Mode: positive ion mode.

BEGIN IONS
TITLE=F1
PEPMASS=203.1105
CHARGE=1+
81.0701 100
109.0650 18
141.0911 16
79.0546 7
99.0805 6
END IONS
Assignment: Level 4: C10H19O2S+. tR 2.5 min.
Fragment ions: 141.0911: C8H13O2+ (loss of C2H6S); 109.0650: C7H9O+ (loss of C3H10OS); 99.0805: C6H11O+ (loss of C4H8OS); 81.0701: C6H9+ (loss of C4H10O2S); 79.0546: C6H7+ (loss of C4H12O2S)

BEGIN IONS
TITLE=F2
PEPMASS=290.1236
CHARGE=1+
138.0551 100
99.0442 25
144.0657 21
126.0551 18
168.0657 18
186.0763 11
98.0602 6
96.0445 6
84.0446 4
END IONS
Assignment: The ion is C12H20NO7+. Likely class: Organooxygen compounds. Estimated probability 1.00. tR 2.6 min.
Fragment ions: 186.0763: C8H12NO4+ (loss of C4H8O3); 168.0657: C8H10NO3+ (loss of C4H10O4); 144.0657: C6H10NO3+ (loss of C6H10O4); 138.0551: C7H8NO2+ (loss of C5H12O5); 126.0551: C6H8NO2+ (loss of C6H12O5); 99.0442: C5H7O2+ (loss of C7H13NO5); 98.0602: C5H8NO+ (loss of C7H12O6); 96.0445: C5H6NO+ (loss of C7H14O6); 84.0446: C4H6NO+

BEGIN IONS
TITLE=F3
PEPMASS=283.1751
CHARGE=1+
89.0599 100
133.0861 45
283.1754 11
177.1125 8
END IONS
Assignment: Neutral formula C12H26O7 ([M+H]+); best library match Hexaethylene glycol, SMILES OCCOCCOCCOCCOCCOCCO. Belongs to Organic oxygen compounds > Organooxygen compounds. tR 2.9 min.
Fragment ions: 283.1754: precursor; 177.1125: C8H17O4+ (loss of C4H10O3); 133.0861: C6H13O3+ (loss of C6H14O4); 89.0599: C4H9O2+ (loss of C8H18O5)

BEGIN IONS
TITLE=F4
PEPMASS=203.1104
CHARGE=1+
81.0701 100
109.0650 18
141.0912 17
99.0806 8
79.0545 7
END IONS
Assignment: The ion is best explained as C10H19O2S+. tR 2.6 min.
Fragment ions: 141.0912: C8H13O2+ (loss of C2H6S); 109.0650: C7H9O+ (loss of C3H10OS); 99.0806: C6H11O+ (loss of C4H8OS); 81.0701: C6H9+ (loss of C4H10O2S); 79.0545: C6H7+ (loss of C4H12O2S)

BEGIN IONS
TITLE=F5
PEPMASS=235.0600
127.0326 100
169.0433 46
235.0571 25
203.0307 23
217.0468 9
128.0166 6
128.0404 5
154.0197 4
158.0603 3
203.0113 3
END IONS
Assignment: Unknown. tR 2.5 min.

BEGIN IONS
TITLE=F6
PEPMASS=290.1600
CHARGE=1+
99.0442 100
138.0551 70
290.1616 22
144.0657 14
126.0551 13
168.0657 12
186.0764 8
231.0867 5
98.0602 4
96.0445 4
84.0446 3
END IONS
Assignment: The ion is C13H24NO6+. Estimated probability 0.99. tR 2.7 min.
Fragment ions: 290.1616: precursor; 231.0867: C10H15O6+ (loss of C3H9N); 186.0764: C8H12NO4+ (loss of C5H12O2); 144.0657: C6H10NO3+ (loss of C7H14O3); 138.0551: C7H8NO2+ (loss of C6H16O4); 126.0551: C6H8NO2+ (loss of C7H16O4); 99.0442: C5H7O2+ (loss of C8H17NO4); 98.0602: C5H8NO+ (loss of C8H16O5); 96.0445: C5H6NO+ (loss of C8H18O5)

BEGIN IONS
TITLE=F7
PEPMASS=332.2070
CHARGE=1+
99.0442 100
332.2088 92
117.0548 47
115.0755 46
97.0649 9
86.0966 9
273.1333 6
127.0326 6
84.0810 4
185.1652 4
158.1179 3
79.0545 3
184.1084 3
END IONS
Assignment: The ion is C16H30NO6+. Estimated probability 0.98. tR 2.9 min.
Fragment ions: 332.2088: precursor; 273.1333: C13H21O6+ (loss of C3H9N); 117.0548: C5H9O3+; 115.0755: C6H11O2+; 99.0442: C5H7O2+; 97.0649: C6H9O+; 86.0966: C5H12N+

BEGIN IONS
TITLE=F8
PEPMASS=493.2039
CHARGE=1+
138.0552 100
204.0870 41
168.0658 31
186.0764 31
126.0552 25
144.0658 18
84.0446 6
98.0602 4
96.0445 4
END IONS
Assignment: The ion is C20H33N2O12+. Likely class: Organooxygen compounds. Estimated probability 1.00. tR 2.6 min.
Fragment ions: 204.0870: C8H14NO5+; 186.0764: C8H12NO4+; 168.0658: C8H10NO3+; 144.0658: C6H10NO3+; 138.0552: C7H8NO2+; 126.0552: C6H8NO2+; 98.0602: C5H8NO+; 84.0446: C4H6NO+

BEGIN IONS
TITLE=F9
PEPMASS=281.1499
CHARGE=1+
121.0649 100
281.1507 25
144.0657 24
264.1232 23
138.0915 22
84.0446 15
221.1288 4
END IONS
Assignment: Likely formula C14H20N2O4 ([M+H]+, ion C14H21N2O4+). Likely class: Carboxylic acids and derivatives. Estimated probability 0.97. tR 2.7 min.
Structure candidates for C14H20N2O4 [M+H]+, most likely first: COC(=O)C(N)CCC(=O)NCCc1ccc(O)cc1 (in silico) (14%); not listed (86%)
Fragment ions: 281.1507: precursor; 264.1232: C14H18NO4+ (loss of NH3); 221.1288: C12H17N2O2+ (loss of C2H4O2); 144.0657: C6H10NO3+ (loss of C8H11NO); 138.0915: C8H12NO+ (loss of C6H9NO3); 121.0649: C8H9O+ (loss of C6H12N2O3); 84.0446: C4H6NO+ (loss of C10H15NO3)

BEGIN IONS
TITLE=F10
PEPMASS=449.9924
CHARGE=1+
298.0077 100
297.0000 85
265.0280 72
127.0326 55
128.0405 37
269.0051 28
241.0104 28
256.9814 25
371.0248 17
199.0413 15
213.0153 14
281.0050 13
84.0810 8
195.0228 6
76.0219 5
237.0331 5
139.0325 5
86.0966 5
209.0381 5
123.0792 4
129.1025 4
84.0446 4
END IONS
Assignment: No confident match or formula. tR 2.8 min.

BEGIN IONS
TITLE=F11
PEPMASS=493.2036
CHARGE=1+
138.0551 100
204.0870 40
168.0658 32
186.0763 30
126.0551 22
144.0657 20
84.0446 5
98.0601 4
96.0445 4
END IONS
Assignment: The ion is C20H33N2O12+. Likely class: Organooxygen compounds. Estimated probability 1.00. tR 2.5 min.
Fragment ions: 204.0870: C8H14NO5+; 186.0763: C8H12NO4+; 168.0658: C8H10NO3+; 144.0657: C6H10NO3+; 138.0551: C7H8NO2+; 126.0551: C6H8NO2+; 98.0601: C5H8NO+; 84.0446: C4H6NO+

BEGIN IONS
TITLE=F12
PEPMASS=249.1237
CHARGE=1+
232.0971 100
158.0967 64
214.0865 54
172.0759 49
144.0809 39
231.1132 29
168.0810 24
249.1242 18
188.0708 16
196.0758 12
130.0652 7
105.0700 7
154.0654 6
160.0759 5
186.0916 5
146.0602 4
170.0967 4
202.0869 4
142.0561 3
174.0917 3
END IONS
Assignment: The ion is C13H17N2O3+. Estimated probability 0.94. tR 2.7 min.
Structure candidates for C13H16N2O3 [M+H]+, most likely first: 2-amino-3-[2-(2-hydroxyethyl)-1H-indol-3-yl]propanoic acid, NC(Cc1c(CCO)[nH]c2ccccc12)C(=O)O (20%); not listed (80%)
Fragment ions: 249.1242: precursor; 232.0971: C13H14NO3+ (loss of NH3); 231.1132: C13H15N2O2+ (loss of H2O); 214.0865: C13H12NO2+ (loss of H2O + NH3); 196.0758: C13H10NO+ (loss of 2 H2O + NH3); 188.0708: C11H10NO2+ (loss of C2H7NO); 186.0916: C12H12NO+ (loss of CH5NO2); 172.0759: C11H10NO+ (loss of C2H7NO2); 168.0810: C12H10N+ (loss of CH7NO3); 160.0759: C10H10NO+ (loss of C3H7NO2); 158.0967: C11H12N+ (loss of C2H5NO3); 154.0654: C11H8N+ (loss of C2H9NO3); 146.0602: C9H8NO+ (loss of C4H9NO2); 144.0809: C10H10N+ (loss of C3H7NO3); 130.0652: C9H8N+ (loss of C4H9NO3); 105.0700: C8H9+ (loss of C5H8N2O3)

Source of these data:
Source given for the study: environmental samples
MS platform: Q Exactive
Setting: coral reef, Moorea
Extract: solid-phase extraction (PPL)
Material: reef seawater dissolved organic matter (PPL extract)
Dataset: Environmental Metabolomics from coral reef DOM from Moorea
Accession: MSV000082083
